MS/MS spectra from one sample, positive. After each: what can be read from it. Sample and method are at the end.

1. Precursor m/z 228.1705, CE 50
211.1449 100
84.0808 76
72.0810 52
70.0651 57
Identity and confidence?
Composition C11H22N3O2+; not identified further. RT = 17.3 min.
Peaks:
- 211.1449: C11H19N2O2+
- 84.0808: C5H10N+
- 72.0810: C4H10N+
- 70.0651: C4H8N+

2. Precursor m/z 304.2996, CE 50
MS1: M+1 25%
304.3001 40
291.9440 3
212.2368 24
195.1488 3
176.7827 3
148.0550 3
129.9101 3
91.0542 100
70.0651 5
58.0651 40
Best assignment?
Composition C21H38N+; not identified further. RT = 17.3 min.
Peaks:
- 304.3001: precursor
- 212.2368: C14H30N+
- 91.0542: C7H7+
- 70.0651: C4H8N+
- 58.0651: C3H8N+

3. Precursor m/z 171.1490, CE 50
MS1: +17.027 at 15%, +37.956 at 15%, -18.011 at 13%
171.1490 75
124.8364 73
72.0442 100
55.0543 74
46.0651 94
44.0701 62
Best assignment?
Ion C9H19N2O+, likely [M+H]+ of C9H18N2O; structure open. RT = 17.3 min.
Peaks:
- 171.1490: precursor
- 72.0442: C3H6NO+
- 55.0543: C4H7+
- 46.0651: C2H8N+
Chance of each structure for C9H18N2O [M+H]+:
- 1-Cyclohexyl-3-ethylurea, CCNC(=O)NC1CCCCC1 0.07
- 3-Cyclohexyl-1,1-dimethylurea, CN(C)C(=O)NC1CCCCC1 0.03
- none of these 0.90

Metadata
MS platform: Thermo Orbitrap Exploris 240
Run type: pooled QC
This injection: material: Bacterial cells
Project: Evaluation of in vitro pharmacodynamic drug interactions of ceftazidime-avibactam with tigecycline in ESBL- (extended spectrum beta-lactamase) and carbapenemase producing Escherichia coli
